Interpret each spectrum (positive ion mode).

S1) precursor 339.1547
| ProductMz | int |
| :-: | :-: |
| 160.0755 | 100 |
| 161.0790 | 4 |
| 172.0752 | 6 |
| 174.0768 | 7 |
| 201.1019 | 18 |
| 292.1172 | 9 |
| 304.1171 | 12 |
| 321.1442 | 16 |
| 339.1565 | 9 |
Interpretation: Ion C16H23N2O6+, likely [M+H]+ of C16H22N2O6; structure open. Estimated probability 1.00. Retention time: 0.5 min.
Chance of each structure for C16H22N2O6 [M+H]+: Oc1ccc2[nH]cc(CCNCC3(O)OCC(O)C(O)C3O)c2c1, p=0.11; OCC1OC(O)C(NCCc2c[nH]c3ccc(O)cc23)C(O)C1O (in silico), p=0.04; OCC1OC(NCCc2c[nH]c3ccc(O)cc23)C(O)C(O)C1O (in silico), p=0.04; none of these, p=0.81
Peaks: 160.0755 C10H10NO+; 172.0752 C11H10NO+; 174.0768 C7H12NO4+; 201.1019 C12H13N2O+; 292.1172 C15H18NO5+ (loss of CH5NO); 304.1171 C16H18NO5+ (loss of H2O + NH3); 321.1442 C16H21N2O5+ (loss of H2O); 339.1565 C16H23N2O6+ (precursor)

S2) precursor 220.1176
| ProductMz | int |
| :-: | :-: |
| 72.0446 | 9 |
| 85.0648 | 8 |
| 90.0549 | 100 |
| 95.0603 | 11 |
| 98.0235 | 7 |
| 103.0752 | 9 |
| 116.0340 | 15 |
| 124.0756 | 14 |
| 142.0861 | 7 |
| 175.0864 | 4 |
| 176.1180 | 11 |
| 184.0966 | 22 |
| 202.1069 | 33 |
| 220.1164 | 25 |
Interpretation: [M+H]+ of pantothenic acid (C9H17NO5); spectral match. CC(C)(CO)C(O)C(=O)NCCC(=O)O. Retention time: 0.6 min.
Peaks: 72.0446 C3H6NO+; 85.0648 C5H9O+; 90.0549 C3H8NO2+; 98.0235 C4H4NO2+; 103.0752 C5H11O2+ (piece *C(O)C(C)(C)CO); 116.0340 C4H6NO3+ (piece *C(=O)NCCC(=O)O); 124.0756 C7H10NO+ (loss of C2H8O4); 142.0861 C7H12NO2+ (loss of C2H6O3); 184.0966 C9H14NO3+ (loss of 2 H2O); 202.1069 C9H16NO4+ (loss of H2O); 220.1164 C9H18NO5+ (precursor)

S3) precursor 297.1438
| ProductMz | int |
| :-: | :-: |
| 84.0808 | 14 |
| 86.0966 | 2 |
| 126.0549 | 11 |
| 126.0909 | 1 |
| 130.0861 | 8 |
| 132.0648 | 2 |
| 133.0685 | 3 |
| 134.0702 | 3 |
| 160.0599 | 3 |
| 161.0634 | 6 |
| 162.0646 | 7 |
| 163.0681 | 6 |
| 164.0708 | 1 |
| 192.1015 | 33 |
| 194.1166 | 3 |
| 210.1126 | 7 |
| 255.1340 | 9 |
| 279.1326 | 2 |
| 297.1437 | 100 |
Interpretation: Ion C14H21N2O5+, likely [M+H]+ of C14H20N2O5; structure open. Estimated probability 0.93. Retention time: 0.6 min.
Chance of each structure for C14H20N2O5 [M+H]+: CC(=O)NC(CCCCn1cc(O)c(=O)cc1C)C(=O)O (in silico), p=0.07; CC(=O)NC(CCCCn1ccc(=O)c(O)c1C)C(=O)O (in silico), p=0.05; CC(=O)NC(CCCCNCC(=O)c1ccco1)C(=O)O (in silico), p=0.04; none of these, p=0.84
Peaks: 84.0808 C5H10N+; 86.0966 C5H12N+; 126.0549 C6H8NO2+; 126.0909 C7H12NO+; 130.0861 C6H12NO2+; 132.0648 C5H10NO3+; 160.0599 C6H10NO4+; 192.1015 C11H14NO2+; 194.1166 C11H16NO2+; 210.1126 C11H16NO3+ (loss of C3H5NO2); 255.1340 C12H19N2O4+ (loss of C2H2O); 279.1326 C14H19N2O4+ (loss of H2O); 297.1437 C14H21N2O5+ (precursor)

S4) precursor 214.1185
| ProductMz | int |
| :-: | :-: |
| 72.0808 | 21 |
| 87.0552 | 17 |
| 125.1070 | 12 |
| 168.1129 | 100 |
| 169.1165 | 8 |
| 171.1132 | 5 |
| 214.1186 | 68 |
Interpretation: Ion C9H16N3O3+, likely [M+H]+ of C9H15N3O3; structure open. Estimated probability 0.95. Retention time: 0.6 min.
Peaks: 72.0808 C4H10N+; 87.0552 C3H7N2O+; 125.1070 C7H13N2+ (loss of C2H3NO3); 168.1129 C8H14N3O+ (loss of CH2O2); 171.1132 C8H15N2O2+ (loss of HNCO); 214.1186 C9H16N3O3+ (precursor)

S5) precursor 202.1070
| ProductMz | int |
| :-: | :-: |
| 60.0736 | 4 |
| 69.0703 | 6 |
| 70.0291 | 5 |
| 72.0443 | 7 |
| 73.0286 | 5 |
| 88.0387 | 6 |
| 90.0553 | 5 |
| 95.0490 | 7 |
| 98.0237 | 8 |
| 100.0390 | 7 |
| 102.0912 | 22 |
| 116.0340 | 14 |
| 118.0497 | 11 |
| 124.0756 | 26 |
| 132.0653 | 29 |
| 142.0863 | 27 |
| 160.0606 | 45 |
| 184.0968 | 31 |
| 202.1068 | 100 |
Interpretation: The ion is C9H16NO4+. Estimated probability 1.00. Retention time: 0.6 min.
Chance of each structure for C9H17NO5 [M+H-H2O]+: pantothenic acid, CC(C)(CO)C(O)C(=O)NCCC(=O)O, p=0.26; none of these, p=0.74
Peaks: 69.0703 C5H9+; 70.0291 C3H4NO+; 72.0443 C3H6NO+; 73.0286 C3H5O2+; 88.0387 C3H6NO2+; 90.0553 C3H8NO2+; 95.0490 C6H7O+; 98.0237 C4H4NO2+; 100.0390 C4H6NO2+; 102.0912 C5H12NO+; 116.0340 C4H6NO3+ (loss of C5H10O); 118.0497 C4H8NO3+ (loss of C5H8O); 124.0756 C7H10NO+ (loss of C2H6O3); 132.0653 C5H10NO3+ (loss of C4H6O); 142.0863 C7H12NO2+ (loss of C2H4O2); 160.0606 C6H10NO4+ (loss of C3H6); 184.0968 C9H14NO3+ (loss of H2O); 202.1068 C9H16NO4+ (precursor)

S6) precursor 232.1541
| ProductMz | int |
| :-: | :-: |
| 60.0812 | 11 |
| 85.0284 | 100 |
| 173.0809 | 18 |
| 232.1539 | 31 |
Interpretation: [M+H]+ of CAR 4:0, C11H21NO4 (rule-based lipid annotation). Retention time: 0.6 min.
Peaks: 60.0812 C3H10N+; 85.0284 C4H5O2+; 173.0809 C8H13O4+ (loss of C3H9N); 232.1539 C11H22NO4+ (precursor)

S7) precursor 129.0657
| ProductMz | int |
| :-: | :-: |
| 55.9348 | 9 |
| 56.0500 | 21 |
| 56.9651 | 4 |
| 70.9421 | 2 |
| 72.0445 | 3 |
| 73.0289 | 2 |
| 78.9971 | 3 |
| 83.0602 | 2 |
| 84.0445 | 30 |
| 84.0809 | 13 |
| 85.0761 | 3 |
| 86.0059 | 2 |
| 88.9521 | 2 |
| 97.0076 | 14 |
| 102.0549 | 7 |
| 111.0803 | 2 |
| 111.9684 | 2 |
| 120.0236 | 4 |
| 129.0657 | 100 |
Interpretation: The ion is C5H9N2O2+. Estimated probability 1.00. Retention time: 0.7 min.
Peaks: 56.0500 C3H6N+ (loss of C2H3NO2); 72.0445 C3H6NO+ (loss of C2H3NO); 73.0289 C3H5O2+ (loss of C2H4N2); 83.0602 C4H7N2+ (loss of CH2O2); 84.0445 C4H6NO+ (loss of CH3NO); 85.0761 C4H9N2+ (loss of CO2); 102.0549 C4H8NO2+ (loss of HCN); 129.0657 C5H9N2O2+ (precursor)

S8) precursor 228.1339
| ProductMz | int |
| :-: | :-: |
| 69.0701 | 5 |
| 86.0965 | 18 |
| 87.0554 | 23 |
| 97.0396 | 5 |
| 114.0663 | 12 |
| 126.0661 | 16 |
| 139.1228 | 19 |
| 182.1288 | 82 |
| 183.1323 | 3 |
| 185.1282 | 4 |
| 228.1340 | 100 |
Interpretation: Ion C10H18N3O3+, likely [M+H]+ of C10H17N3O3; structure open. Estimated probability 0.93. Retention time: 0.7 min.
Peaks: 69.0701 C5H9+; 86.0965 C5H12N+; 87.0554 C3H7N2O+; 97.0396 C4H5N2O+; 114.0663 C4H8N3O+; 126.0661 C5H8N3O+; 139.1228 C8H15N2+ (loss of C2H3NO3); 182.1288 C9H16N3O+ (loss of CH2O2); 185.1282 C9H17N2O2+ (loss of HNCO); 228.1340 C10H18N3O3+ (precursor)

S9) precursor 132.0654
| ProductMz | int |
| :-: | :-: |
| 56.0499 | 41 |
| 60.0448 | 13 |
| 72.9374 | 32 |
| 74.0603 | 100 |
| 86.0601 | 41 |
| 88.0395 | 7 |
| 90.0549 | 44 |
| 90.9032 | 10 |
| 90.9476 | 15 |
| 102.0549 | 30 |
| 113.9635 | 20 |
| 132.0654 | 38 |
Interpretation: The ion is C5H10NO3+. Estimated probability 0.98. Retention time: 0.7 min.
Peaks: 56.0499 C3H6N+ (loss of C2H4O3); 60.0448 C2H6NO+ (loss of C3H4O2); 74.0603 C3H8NO+ (loss of C2H2O2); 86.0601 C4H8NO+ (loss of CH2O2); 88.0395 C3H6NO2+ (loss of C2H4O); 90.0549 C3H8NO2+ (loss of C2H2O); 102.0549 C4H8NO2+ (loss of CH2O); 132.0654 C5H10NO3+ (precursor)

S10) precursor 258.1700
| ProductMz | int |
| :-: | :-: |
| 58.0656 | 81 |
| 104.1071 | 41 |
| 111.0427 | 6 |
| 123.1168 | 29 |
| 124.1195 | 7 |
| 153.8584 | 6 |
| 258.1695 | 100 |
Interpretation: Ion C13H24NO4+, likely [M+H]+ of C13H23NO4; structure open. Estimated probability 0.94. Retention time: 0.8 min.
Chance of each structure for C13H23NO4 [M+H]+: 4-oxo-4-(2,2,6,6-tetramethylpiperidin-4-yl)oxybutanoic acid, CC1(C)CC(OC(=O)CCC(=O)O)CC(C)(C)N1, p=0.39; COC(=O)CC(=O)OC1CC(C)(C)NC(C)(C)C1, p=0.07; none of these, p=0.54
Peaks: 58.0656 C3H8N+; 104.1071 C5H14NO+; 123.1168 C9H15+; 258.1695 C13H24NO4+ (precursor)

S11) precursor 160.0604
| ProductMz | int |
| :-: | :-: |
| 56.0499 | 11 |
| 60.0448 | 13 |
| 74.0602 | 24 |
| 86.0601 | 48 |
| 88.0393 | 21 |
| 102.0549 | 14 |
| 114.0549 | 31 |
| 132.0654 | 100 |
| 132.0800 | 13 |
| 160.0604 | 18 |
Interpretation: The ion is C6H10NO4+. Possibly formed in the source. Estimated probability 0.99. Retention time: 0.9 min.
Peaks: 56.0499 C3H6N+; 60.0448 C2H6NO+; 74.0602 C3H8NO+ (loss of C3H2O3); 86.0601 C4H8NO+ (loss of C2H2O3); 88.0393 C3H6NO2+ (loss of C3H4O2); 102.0549 C4H8NO2+ (loss of C2H2O2); 114.0549 C5H8NO2+ (loss of CH2O2); 132.0654 C5H10NO3+ (loss of CO); 160.0604 C6H10NO4+ (precursor)

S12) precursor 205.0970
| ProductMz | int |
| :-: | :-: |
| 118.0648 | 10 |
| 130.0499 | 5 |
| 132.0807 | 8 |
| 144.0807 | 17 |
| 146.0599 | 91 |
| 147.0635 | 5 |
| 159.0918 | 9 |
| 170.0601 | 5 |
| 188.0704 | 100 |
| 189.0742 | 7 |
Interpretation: Putatively Tryptophan (C11H12N2O2, [M+H]+): NC(Cc1c[nH]c2ccccc12)C(=O)O The isomer O=C(O)CNCc1c[nH]c2ccccc12 fits about as well. Retention time: 0.9 min.
Peaks: 118.0648 C8H8N+ (loss of C3H5NO2); 132.0807 C9H10N+ (loss of C2H3NO2); 144.0807 C10H10N+ (loss of CH3NO2); 146.0599 C9H8NO+ (loss of C2H5NO); 159.0918 C10H11N2+ (loss of CH2O2); 170.0601 C11H8NO+ (loss of H2O + NH3); 188.0704 C11H10NO2+ (loss of NH3)

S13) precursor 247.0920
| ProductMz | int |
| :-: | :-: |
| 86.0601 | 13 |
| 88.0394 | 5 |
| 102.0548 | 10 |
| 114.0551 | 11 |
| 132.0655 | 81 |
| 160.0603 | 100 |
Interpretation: The ion is C9H15N2O6+. Class: Carboxylic acids and derivatives. Estimated probability 1.00. Retention time: 0.9 min.
Chance of each structure: O=C(O)CN(CO)CCN(CC(=O)O)CC(=O)O as [M+H-H2O]+, p=0.17; C=[N+](CCN(CC(=O)O)CC(=O)O)CC(=O)O as [M]+, p=0.06; none of these, p=0.77
Peaks: 86.0601 C4H8NO+; 88.0394 C3H6NO2+; 102.0548 C4H8NO2+; 114.0551 C5H8NO2+; 132.0655 C5H10NO3+; 160.0603 C6H10NO4+ (loss of C3H5NO2)

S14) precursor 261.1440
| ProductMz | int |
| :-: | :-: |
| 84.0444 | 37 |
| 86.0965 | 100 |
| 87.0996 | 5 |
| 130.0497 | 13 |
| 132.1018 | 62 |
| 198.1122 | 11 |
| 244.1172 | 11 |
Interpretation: Level 2: gamma-Glutamylleucine | C11H20N2O5 | [M+H]+ | CC(C)CC(NC(=O)CCC(N)C(=O)O)C(=O)O A positional isomer or stereoisomer could give the same spectrum. Retention time: 1.0 min.
Peaks: 84.0444 C4H6NO+; 86.0965 C5H12N+; 130.0497 C5H8NO3+; 132.1018 C6H14NO2+; 198.1122 C10H16NO3+ (loss of CH5NO2); 244.1172 C11H18NO5+ (loss of NH3)

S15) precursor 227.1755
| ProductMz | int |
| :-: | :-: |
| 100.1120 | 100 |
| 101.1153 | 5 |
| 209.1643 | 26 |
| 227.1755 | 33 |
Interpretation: The ion is C12H23N2O2+. Estimated probability 1.00. Retention time: 1.2 min.
Peaks: 100.1120 C6H14N+; 209.1643 C12H21N2O+ (loss of H2O); 227.1755 C12H23N2O2+ (precursor)

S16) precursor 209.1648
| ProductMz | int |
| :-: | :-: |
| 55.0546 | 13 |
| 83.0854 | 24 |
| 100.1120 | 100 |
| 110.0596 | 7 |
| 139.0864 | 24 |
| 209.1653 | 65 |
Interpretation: The ion is C12H21N2O+. Estimated probability 1.00. Retention time: 1.2 min.
Peaks: 55.0546 C4H7+; 83.0854 C6H11+; 100.1120 C6H14N+; 110.0596 C6H8NO+ (loss of C6H13N); 139.0864 C7H11N2O+ (loss of C5H10); 209.1653 C12H21N2O+ (precursor)

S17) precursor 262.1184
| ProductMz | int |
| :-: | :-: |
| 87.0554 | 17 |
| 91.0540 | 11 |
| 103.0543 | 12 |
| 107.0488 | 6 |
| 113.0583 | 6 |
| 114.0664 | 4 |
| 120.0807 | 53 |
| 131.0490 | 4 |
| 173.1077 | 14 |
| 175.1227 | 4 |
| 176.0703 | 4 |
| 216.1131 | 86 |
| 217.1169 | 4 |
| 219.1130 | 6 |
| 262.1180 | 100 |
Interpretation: Ion C13H16N3O3+, likely [M+H]+ of C13H15N3O3; structure open. Class: Carboxylic acids and derivatives. Estimated probability 0.89. Retention time: 2.1 min.
Peaks: 87.0554 C3H7N2O+; 91.0540 C7H7+; 103.0543 C8H7+; 107.0488 C7H7O+; 114.0664 C4H8N3O+; 120.0807 C8H10N+; 131.0490 C9H7O+; 173.1077 C11H13N2+ (loss of C2H3NO3); 175.1227 C11H15N2+ (loss of C2HNO3); 176.0703 C10H10NO2+ (loss of C3H6N2O); 216.1131 C12H14N3O+ (loss of CH2O2); 219.1130 C12H15N2O2+ (loss of HNCO); 262.1180 C13H16N3O3+ (precursor)

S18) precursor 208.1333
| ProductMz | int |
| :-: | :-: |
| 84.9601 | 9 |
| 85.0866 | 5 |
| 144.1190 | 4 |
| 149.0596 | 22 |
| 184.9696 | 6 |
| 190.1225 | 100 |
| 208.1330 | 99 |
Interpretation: The ion is C12H18NO2+. Estimated probability 1.00. Retention time: 2.2 min.
Peaks: 149.0596 C9H9O2+ (loss of C3H9N); 190.1225 C12H16NO+ (loss of H2O); 208.1330 C12H18NO2+ (precursor)

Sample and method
Organism: Mus musculus
Acquired on: Q Exactive
Material: blood plasma
Strain: C57BL/6N
Time: day 64
Method: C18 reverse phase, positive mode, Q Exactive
Setting: normal light:dark cycle
Treatment: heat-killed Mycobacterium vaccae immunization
Latitude and longitude as deposited: 40.10 N, 107.25 W
Social defeat: no (home cage control)
Title: ONR Primary - plasma
